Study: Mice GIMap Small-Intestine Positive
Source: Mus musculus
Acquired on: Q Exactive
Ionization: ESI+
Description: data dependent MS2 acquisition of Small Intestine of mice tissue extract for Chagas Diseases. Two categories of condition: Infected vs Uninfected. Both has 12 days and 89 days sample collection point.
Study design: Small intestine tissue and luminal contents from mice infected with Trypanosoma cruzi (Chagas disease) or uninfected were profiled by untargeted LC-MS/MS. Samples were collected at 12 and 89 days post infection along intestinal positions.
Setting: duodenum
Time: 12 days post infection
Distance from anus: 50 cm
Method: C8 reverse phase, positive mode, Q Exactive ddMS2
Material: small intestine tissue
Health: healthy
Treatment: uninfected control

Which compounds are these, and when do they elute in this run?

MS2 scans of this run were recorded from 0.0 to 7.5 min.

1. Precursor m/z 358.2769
358.2774 100 C20H40NO2S+ (precursor)
254.2843 18 C17H36N+
55.0546 15 C4H7+
69.0700 15 C5H9+
58.9953 14 C2H3S+
95.0856 13 C7H11+
87.0264 13 C4H7S+
81.0699 13 C6H9+
83.0855 12 C6H11+
67.0544 12 C5H7+
312.2718 10 C19H38NS+ loss of CH2O2
76.0216 9 C2H6NS+
341.2509 8 C20H37O2S+ loss of NH3
97.1013 7 C7H13+
57.0702 7 C4H9+
109.1013 6 C8H13+
101.0420 5 C5H9S+
116.0528 5 C5H10NS+
-> C20H40NO2S+; most likely C20H39NO2S as [M+H]+. No structure assigned. RT = 3.25 min.
Structure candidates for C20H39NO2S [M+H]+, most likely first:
CCCCCCCCCCCCCCCC1NC(C(=O)OC)CS1 (in silico): 17%
CCCCCCCCCCCCCCCCC1NC(C(=O)O)CS1 (in silico): 4%
something else: 79%

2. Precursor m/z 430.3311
120.0807 100 C8H10N+
166.0862 50 C9H12NO2+
69.0700 4
103.0542 3
55.0545 3
67.0543 3
95.0856 3
81.0698 3
93.0699 2
131.0491 2
-> C27H44NO3+; most likely C27H43NO3 as [M+H]+. No structure assigned. Class: Carboxylic acids and derivatives. RT = 3.35 min

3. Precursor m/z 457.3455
457.3453 100 C25H49N2O3S+ (precursor)
86.0964 44 C5H12N+
298.2560 42 C18H36NS+
116.0528 21 C5H10NS+
69.0700 12 C5H9+
172.0790 12 C8H14NOS+
240.2684 11 C16H34N+
55.0546 11 C4H7+
57.0702 10 C4H9+
99.0263 9 C5H7S+
440.3190 9 C25H46NO3S+ loss of NH3
354.3366 9 C22H44NO2+
87.0263 8 C4H7S+
83.0855 8 C6H11+
81.0699 8 C6H9+
95.0855 7 C7H11+
140.1070 7 C8H14NO+
67.0544 6 C5H7+
-> C25H49N2O3S+; most likely C25H48N2O3S as [M+H]+. No structure assigned. RT = 3.47 min

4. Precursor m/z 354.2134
110.0713 100 C5H8N3+
237.1346 32 C11H17N4O2+
209.1397 26 C10H17N4O+
164.1183 20 C9H14N3+
354.2138 18 C16H28N5O4+ (precursor)
86.0964 17 C5H12N+
72.0808 12 C4H10N+
70.0652 7 C4H8N+
84.0808 7 C5H10N+
136.0759 7 C8H10NO+
83.0604 6 C4H7N2+
95.0604 5 C5H7N2+
120.0808 5 C8H10N+
93.0448 5 C5H5N2+
189.1236 5 C8H17N2O3+
156.0768 4
138.0662 4
233.0951 3
-> C16H28N5O4+; most likely C16H27N5O4 as [M+H]+. No structure assigned. RT = 0.47 min.
Structure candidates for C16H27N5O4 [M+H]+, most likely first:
CC(C)C(NC(=O)C(NC(=O)C(N)Cc1cnc[nH]1)C(C)C)C(=O)O: 52%
something else: 48%

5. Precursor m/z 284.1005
110.0712 100 C5H8N3+
70.0652 28 C4H8N+
152.0566 19
156.0767 15 C6H10N3O2+
116.0705 8 C5H10NO2+
84.0807 8 C5H10N+
83.0603 7 C4H7N2+
169.0971 7 C8H13N2O2+
284.1001 7 C10H19KN3O4+ (precursor)
141.1022 6 C7H13N2O+
93.0447 6 C5H5N2+
249.0982 5
266.1610 5
147.0764 5 C5H11N2O3+
187.1077 5 C8H15N2O3+ loss of C2H4KNO
266.1247 4
84.0444 3
129.1022 3
-> C10H19KN3O4+; most likely C10H19N3O4 as [M+K]+. No structure assigned. Another ion of the same compound would help confirm this. RT = 0.34 min

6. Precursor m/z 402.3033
104.0528 100 C4H10NS+
164.0739 81 C6H14NO2S+
56.0498 53 C3H6N+
147.0475 30 C6H11O2S+
61.0109 24 C2H5S+
354.3003 21 C21H40NO3+ loss of CH4S
57.0702 12 C4H9+
69.0700 9 C5H9+
97.1011 9 C7H13+
55.0546 8 C4H7+
83.0856 7 C6H11+
71.0856 7 C5H11+
116.0706 7 C5H10NO2+
95.0855 6 C7H11+
87.0263 6 C4H7S+
67.0543 6 C5H7+
81.0699 5 C6H9+
123.9644 5
-> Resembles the [M+H]+ spectrum of Met-C16:0 (CCCCCCCCCCCCCCCC(=O)NC(CCSC)C(=O)O, m/z 388.2880); the precursor differs by +CH2. Likely C22H43NO3S, observed as [M+H]+. Reads as one more CH2 (methylated form or homolog). RT = 3.39 min

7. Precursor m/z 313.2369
295.2266 100 C18H31O3+ loss of H2O
277.2163 49 C18H29O2+ loss of 2 H2O
71.0856 41 C5H11+
141.1273 39
67.0543 32 C5H7+
81.0699 25 C6H9+
99.0804 21 C6H11O+
93.0699 20 C7H9+
169.1223 19 C10H17O2+
55.0546 17 C4H7+
95.0855 16 C7H11+
133.1011 16 C10H13+
109.1013 15 C8H13+
79.0542 14 C6H7+
107.0855 14 C8H11+
69.0700 12 C5H9+
135.1168 12 C10H15+
83.0855 11 C6H11+
-> Level 3: related to FA 18:2;O, with +O (+15.9949 Da). Likely C18H32O4, observed as [M+H]+. The scaffold is a hypothesis. RT = 2.70 min

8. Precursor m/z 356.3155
90.0550 100 C3H8NO2+
86.0059 17
57.0702 13 C4H9+
72.0808 11 C4H10N+
95.0855 10 C7H11+
132.0113 9
81.0699 9 C6H9+
71.0856 7 C5H11+
67.0543 6 C5H7+
62.0603 6 C2H8NO+
69.0700 5 C5H9+
55.0546 5 C4H7+
356.3178 5 C21H42NO3+ (precursor)
109.1012 5 C8H13+
86.0964 5 C5H12N+
83.0855 4 C6H11+
118.0862 4
85.1012 4
-> C21H42NO3+; most likely C21H41NO3 as [M+H]+. No structure assigned. RT = 3.42 min.
Structure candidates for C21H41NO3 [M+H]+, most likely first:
N-Stearoyl alanine, CCCCCCCCCCCCCCCCCC(=O)NC(C)C(=O)O: 27%
2-[methyl(octadecanoyl)amino]acetic acid, CCCCCCCCCCCCCCCCCC(=O)N(C)CC(=O)O: 16%
something else: 57%

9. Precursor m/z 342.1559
110.0712 100 C5H8N3+
70.0651 42
342.1582 20 C17H20N5O3+ (precursor)
227.1024 18
83.0603 10 C4H7N2+
156.0766 9 C6H10N3O2+
199.1076 8
324.1452 8 C17H18N5O2+ loss of H2O
116.0705 7
93.0447 6
138.0661 3 C6H8N3O+
296.1503 3 C16H18N5O+ loss of CH2O2
188.0706 2 C11H10NO2+
159.0916 2 C10H11N2+
84.0443 2
-> Level 3: C17H19N5O3 | [M+H]+ | His Trp from METLIN or isomer | C(=O)(NC(Cc1c[nH]c2ccccc12)C(=O)O)C(N)Cc1c[nH]cn1. RT = 0.55 min

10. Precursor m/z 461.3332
72.0808 100 C4H10N+
86.0964 46 C5H12N+
231.1702 31 C11H23N2O3+
84.0444 24 C4H6NO+
102.0550 14 C4H8NO2+
55.0546 9 C4H7+
201.0872 8 C8H13N2O4+
70.0652 7 C4H8N+
84.0808 6 C5H10N+
243.1335 5 C11H19N2O4+
185.1649 5 C10H21N2O+
231.0972 5 C9H15N2O5+
229.1181 5 C10H17N2O4+
249.1080 5 C9H17N2O6+
132.1020 4 C6H14NO2+
215.1387 4 C10H19N2O3+
74.0600 3
130.0499 3
-> Composition C22H45N4O6+; not identified further. RT = 1.71 min.
Structure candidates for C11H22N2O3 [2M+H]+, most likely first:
ValylIsoleucine, CCC(C)C(NC(=O)C(N)C(C)C)C(=O)O: 19%
Valylleucine, CC(C)CC(NC(=O)C(N)C(C)C)C(=O)O: 12%
something else: 69%

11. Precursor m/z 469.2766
110.0713 100 C5H8N3+
237.1347 45 C11H17N4O2+
166.0612 20 C7H8N3O2+
350.2190 17 C17H28N5O3+
220.1081 17 C11H14N3O2+
469.2834 15
72.0808 14 C4H10N+
86.0964 12 C5H12N+
164.1181 11 C9H14N3+
120.0807 10 C8H10N+
70.0652 10 C4H8N+
223.1553 9 C11H19N4O+
209.1395 8 C10H17N4O+
251.1504 8 C12H19N4O2+
178.1338 6 C10H16N3+
84.0808 6 C5H10N+
83.0604 5 C4H7N2+
95.0603 5 C5H7N2+
-> C21H37N6O6+; most likely C21H36N6O6 as [M+H]+. No structure assigned. Class: Polypeptides. RT = 1.87 min.
Structure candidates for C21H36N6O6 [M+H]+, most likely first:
CCC(C)C(NC(=O)C(Cc1cnc[nH]1)NC(=O)C(N)C(C)C)C(=O)NC(C(=O)O)C(C)O (in silico): 15%
CC(C)CC(NC(=O)C(Cc1cnc[nH]1)NC(=O)C(N)C(C)C)C(=O)NC(C(=O)O)C(C)O (in silico): 5%
something else: 80%

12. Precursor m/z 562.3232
70.0652 100 C4H8N+
86.0964 43 C5H12N+
120.0807 35 C8H10N+
562.3233 14 C28H44N5O7+ (precursor)
173.1284 12 C8H17N2O2+
185.0921 10 C8H13N2O3+
217.1334 9 C13H17N2O+
167.0814 9 C8H11N2O2+
245.1285 9 C14H17N2O2+
157.0971 8 C7H13N2O2+
201.1233 7 C9H17N2O3+
72.0808 6 C4H10N+
332.1602 6 C17H22N3O4+
427.2338 6 C23H31N4O4+
314.1497 5 C17H20N3O3+
415.2554 4 C19H35N4O6+
445.2445 4 C23H33N4O5+
60.0446 4
-> C28H44N5O7+; most likely C28H43N5O7 as [M+H]+. No structure assigned. Class: Polypeptides. RT = 2.36 min.
Structure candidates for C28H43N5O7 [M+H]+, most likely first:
CCC(C)C(NC(=O)C(CO)NC(=O)C1CCCN1C(=O)C(N)Cc1ccccc1)C(=O)NC(C(=O)O)C(C)C (in silico): 19%
something else: 81%

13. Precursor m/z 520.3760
184.0734 100 C5H15NO4P+
348.3623 54 C24H46N+
104.1070 51 C5H14NO+
520.3823 47 C27H55NO6P+ (precursor)
86.0964 39 C5H12N+
366.3727 39 C24H48NO+
124.9998 25 C2H6O4P+
502.3695 24
84.0808 14 C5H10N+
55.0540 12 C4H7+
60.0805 12 C3H10N+
98.9842 11 H4O4P+
67.0544 11 C5H7+
81.0699 11 C6H9+
69.0700 10 C5H9+
70.0652 10 C4H8N+
95.0855 10 C7H11+
264.2687 10 C18H34N+
-> Composition C27H55NO6P+; not identified further. Class: Glycerophospholipids. RT = 3.47 min

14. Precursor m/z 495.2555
110.0713 100 C5H8N3+
70.0652 74 C4H8N+
267.1091 45 C11H15N4O4+
84.0444 26 C4H6NO+
120.0807 20 C8H10N+
495.2588 19 C22H35N6O7+ (precursor)
84.0808 18 C5H10N+
86.0964 18 C5H12N+
176.0819 15 C9H10N3O+
239.1142 14 C10H15N4O3+
194.0927 12 C9H12N3O2+
229.1550 10 C11H21N2O3+
221.1036 10 C10H13N4O2+
249.0976 9
129.1023 9 C6H13N2O+
72.0808 9 C4H10N+
83.0603 8 C4H7N2+
136.0757 8 C8H10NO+
-> C22H35N6O7+; most likely C22H34N6O7 as [M+H]+. No structure assigned. RT = 1.32 min

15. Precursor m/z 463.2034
86.0964 100 C5H12N+
84.0444 48 C4H6NO+
74.0601 46 C3H8NO+
70.0652 35 C4H8N+
201.1235 31 C9H17N2O3+
235.0923 26 C8H15N2O6+
102.0550 24 C4H8NO2+
60.0447 19 C2H6NO+
72.0808 19 C4H10N+
136.0618 17
203.0664 15 C7H11N2O5+
56.0498 15 C3H6N+
217.0822 15 C8H13N2O5+
231.0976 14 C9H15N2O5+
84.0808 14 C5H10N+
110.0715 14 C5H8N3+
157.0608 13 C6H9N2O3+
88.0393 13 C3H6NO2+
-> C18H31N4O10+; most likely C18H30N4O10 as [M+H]+. No structure assigned. RT = 1.21 min

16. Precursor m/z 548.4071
376.3936 100 C26H50N+
548.4087 80 C29H59NO6P+ (precursor)
394.4041 67 C26H52NO+
530.3973 42 C29H57NO5P+ loss of H2O
84.0808 28 C5H10N+
55.0541 22 C4H7+
98.9842 19 H4O4P+
81.0699 18 C6H9+
70.0652 18 C4H8N+
95.0855 18 C7H11+
69.0700 18 C5H9+
67.0544 17 C5H7+
184.0734 16 C5H15NO4P+
104.1070 15 C5H14NO+
155.0103 14 C3H8O5P+
56.0493 11 C3H6N+
83.0855 10 C6H11+
86.0964 10 C5H12N+
-> Lipid LPE O-24:2 (C29H58NO6P, [M+H]+); chains and positions are not fixed. RT = 3.43 min

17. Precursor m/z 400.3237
400.3243 100 C23H46NO2S+ (precursor)
55.0546 15 C4H7+
69.0700 15 C5H9+
296.3310 15 C20H42N+
81.0699 14 C6H9+
87.0263 13 C4H7S+
58.9953 12 C2H3S+
95.0855 12 C7H11+
83.0855 12 C6H11+
67.0544 11 C5H7+
76.0216 10 C2H6NS+
57.0702 9 C4H9+
97.1012 8 C7H13+
354.3185 8 C22H44NS+ loss of CH2O2
109.1012 6 C8H13+
101.0420 6 C5H9S+
383.2981 6 C23H43O2S+ loss of NH3
71.0856 5 C5H11+
-> C23H46NO2S+; most likely C23H45NO2S as [M+H]+. No structure assigned. Class: Carboxylic acids and derivatives. RT = 3.54 min.
Structure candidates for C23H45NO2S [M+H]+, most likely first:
CCCCCCCCCCCCCCCCCCCC1NC(C(=O)O)CS1 (in silico): 19%
something else: 81%

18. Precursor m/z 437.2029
70.0652 100 C4H8N+
217.1183 56 C9H17N2O4+
136.0758 23 C8H10NO+
110.0713 17 C5H8N3+
86.0964 10 C5H12N+
193.0972 7 C10H13N2O2+
253.1297 7 C11H17N4O3+
72.0808 6 C4H10N+
156.0770 6 C6H10N3O2+
84.0444 5 C4H6NO+
84.0808 5 C5H10N+
199.1079 4
235.1194 3
120.0808 3
209.1043 3
116.0706 3
129.1022 2
102.0550 2
-> C20H29N4O7+; most likely C20H28N4O7 as [M+H]+. No structure assigned. RT = 1.62 min.
Structure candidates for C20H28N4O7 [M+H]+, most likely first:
CC(O)C(NC(=O)C1CCCN1C(=O)C(Cc1ccc(O)cc1)NC(=O)CN)C(=O)O (in silico): 19%
something else: 81%

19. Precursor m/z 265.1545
72.0808 100 C4H10N+
120.0807 37 C8H10N+
166.0862 12 C9H12NO2+ loss of C5H9NO
55.0546 10 C4H7+
265.1550 8 C14H21N2O3+ (precursor)
86.0964 5 C5H12N+
70.0652 3
177.0545 3
84.0808 2
-> Composition C14H21N2O3+; not identified further. RT = 2.45 min

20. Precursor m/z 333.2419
297.2206 100 C21H29O+ loss of 2 H2O
333.2426 64 C21H33O3+ (precursor)
315.2319 62 C21H31O2+ loss of H2O
81.0698 56 C6H9+
105.0699 44 C8H9+
95.0855 44 C7H11+
93.0699 44 C7H9+
145.1014 39 C11H13+
107.0854 32 C8H11+
85.0650 32 C5H9O+
109.1010 30 C8H13+
119.0854 28 C9H11+
279.2100 28 C21H27+ loss of 3 H2O
159.1173 27 C12H15+
157.1012 27 C12H13+
215.1436 24 C15H19O+
315.1974 17
223.1483 16
-> C21H33O3+; most likely C21H32O3 as [M+H]+. No structure assigned. RT = 0.17 min.
Structure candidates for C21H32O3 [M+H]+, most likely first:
Alfaxalone, CC(=O)C1CCC2C3CCC4CC(O)CCC4(C)C3C(=O)CC12C: 30%
CC(=O)C1=CCC2C3CCC4CC(O)C(O)CC4(C)C3CCC12C: 13%
21-Hydroxypregnenolone, CC12CCC(O)CC1=CCC1C2CCC2(C)C(C(=O)CO)CCC12: 12%
CC(=O)C1CCC2C3CC(O)=C4CC(O)CCC4(C)C3CCC12C: 8%
something else: 37%

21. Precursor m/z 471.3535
86.0964 100 C5H12N+
70.0652 37 C4H8N+
199.1805 16 C11H23N2O+
227.1753 16 C12H23N2O2+
245.1859 15 C12H25N2O3+
229.1547 9 C11H21N2O3+
72.0808 5 C4H10N+
84.0807 4 C5H10N+
116.0706 4 C5H10NO2+
69.0700 4
84.0444 4
340.2592 4
215.1390 3
110.0713 3
129.1021 3
120.0807 2
243.1344 2
71.0685 2
-> C24H47N4O5+; most likely C24H46N4O5 as [M+H]+. No structure assigned. RT = 2.44 min

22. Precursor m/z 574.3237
70.0652 100 C4H8N+
86.0964 48 C5H12N+
120.0807 34 C8H10N+
229.1546 22 C11H21N2O3+
72.0808 13 C4H10N+
171.1127 9 C8H15N2O2+
84.0444 8 C4H6NO+
346.1755 7 C18H24N3O4+
376.2228 7 C20H30N3O4+
74.0600 7 C3H8NO+
574.3233 6 C29H44N5O7+ (precursor)
201.1233 5 C9H17N2O3+
199.1077 5 C9H15N2O3+
215.1389 5 C10H19N2O3+
84.0808 5 C5H10N+
110.0713 4 C5H8N3+
102.0550 4
116.0706 4
-> C29H44N5O7+; most likely C29H43N5O7 as [M+H]+. No structure assigned. Class: Polypeptides. RT = 2.39 min

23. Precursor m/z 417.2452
417.2453 100 C17H33N6O6+ (precursor)
70.0652 62 C4H8N+
86.0964 62 C5H12N+
175.1190 30 C6H15N4O2+
84.0444 22 C4H6NO+
116.0706 19 C5H10NO2+
84.0808 19 C5H10N+
288.2030 16
158.0924 15 C6H12N3O2+
60.0559 14
215.1391 13 C10H19N2O3+
72.0808 12 C4H10N+
112.0869 11 C5H10N3+
102.0550 10 C4H8NO2+
197.1285 9 C10H17N2O2+
129.0658 8 C5H9N2O2+
115.0866 7 C5H11N2O+
110.0713 7 C5H8N3+
-> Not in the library, but it fragments like Pyroglutamylisoleucylarginine (CCC(C)C(NC(=O)C1CCC(=O)N1)C(=O)NC(CCCN=C(N)N)C(=O)O) offset by +18.0106 = +H2O. Ion formula C17H33N6O6+. Probably water added: a hydrated form, or a less dehydrated ion of the same compound; the site is not known. The formula is firmer than the structure. RT = 0.36 min

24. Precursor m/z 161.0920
84.0444 100 C4H6NO+ loss of C2H7NO2
84.0808 83 C5H10N+ loss of CH3NO3
90.0550 51 C3H8NO2+ loss of C3H5NO
144.0655 51 C6H10NO3+ loss of NH3
144.0807 41
119.0685 29
161.0937 24 C6H13N2O3+ (precursor)
116.0705 24 C5H10NO2+ loss of CH3NO
91.0542 21
98.0965 20
144.1018 20
98.0601 19 C5H8NO+ loss of CH5NO2
137.9870 19
72.0808 18 C4H10N+ loss of C2H3NO3
70.0652 18 C4H8N+ loss of C2H5NO3
130.0864 17
105.0699 16
133.0343 16
-> Composition C6H13N2O3+; not identified further. Class: Carboxylic acids and derivatives. RT = 1.32 min

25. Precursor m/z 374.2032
86.0964 100 C5H12N+
132.1019 44 C6H14NO2+
72.0808 33 C4H10N+
101.0709 31 C4H9N2O+
70.0652 25 C4H8N+
246.1447 25 C10H20N3O4+
84.0807 23 C5H10N+
129.0658 19 C5H9N2O2+
84.0443 17 C4H6NO+
189.1234 17 C8H17N2O3+
243.1087 17 C9H15N4O4+
356.1927 16 C15H26N5O5+ loss of H2O
143.1179 13 C7H15N2O+
129.1022 12 C6H13N2O+
87.0552 12 C3H7N2O+
186.0871 10 C7H12N3O3+
374.2038 9 C15H28N5O6+ (precursor)
115.0502 8 C4H7N2O2+
-> C15H28N5O6+; most likely C15H27N5O6 as [M+H]+. No structure assigned. Class: Polypeptides. RT = 1.65 min

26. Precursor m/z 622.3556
120.0807 100 C8H10N+
70.0651 46 C4H8N+
86.0963 41 C5H12N+
173.1284 39 C8H17N2O2+
84.0807 36 C5H10N+
622.3553 26 C29H48N7O8+ (precursor)
129.1021 25 C6H13N2O+
84.0444 19 C4H6NO+
165.1021 12 C9H13N2O+
130.0862 9 C6H12NO2+
72.0808 9 C4H10N+
422.2397 9 C20H32N5O5+
258.1449 9 C11H20N3O4+
60.0446 8 C2H6NO+
201.1233 8 C9H17N2O3+
276.1339 7 C14H18N3O3+
87.0552 7 C3H7N2O+
128.1069 7 C7H14NO+
-> C29H48N7O8+; most likely C29H47N7O8 as [M+H]+. No structure assigned. RT = 2.17 min.
Structure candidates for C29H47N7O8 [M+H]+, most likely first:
CCC(C)C(NC(=O)C(N)CO)C(=O)NC(Cc1ccccc1)C(=O)NC(CCC(N)=O)C(=O)NC(CCCCN)C(=O)O (in silico): 19%
something else: 81%

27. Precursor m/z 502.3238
86.0964 100 C5H12N+
70.0652 76 C4H8N+
502.3249 51 C23H44N5O7+ (precursor)
84.0808 38 C5H10N+
72.0808 25 C4H10N+
129.1021 24 C6H13N2O+
84.0443 21 C4H6NO+
130.0863 14 C6H12NO2+
199.1805 13 C11H23N2O+
147.1127 11 C6H15N2O2+
187.1078 11 C8H15N2O3+
258.1451 11 C11H20N3O4+
276.1554 9 C11H22N3O5+
102.0549 8 C4H8NO2+
87.0553 7 C3H7N2O+
288.2019 5 C12H26N5O3+
215.1387 5 C10H19N2O3+
116.0705 5 C5H10NO2+
-> C23H44N5O7+; most likely C23H43N5O7 as [M+H]+. No structure assigned. RT = 1.28 min

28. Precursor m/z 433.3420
84.0808 100 C5H10N+
433.3426 47 C26H45N2O3+ (precursor)
129.1023 24 C6H13N2O+
130.0863 23 C6H12NO2+
91.0543 11 C7H7+
147.1128 10 C6H15N2O2+
67.0544 9 C5H7+
105.0699 7 C8H9+
81.0700 6 C6H9+
93.0699 6 C7H9+
95.0856 5 C7H11+
119.0856 5 C9H11+
79.0543 5 C6H7+
55.0546 4 C4H7+
133.1012 3 C10H13+
70.0652 3
69.0700 3 C5H9+
86.0964 3
-> [M+H]+ of FA 20:4 amide of lysine, C26H44N2O3; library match, given at the level the spectrum supports. RT = 2.81 min
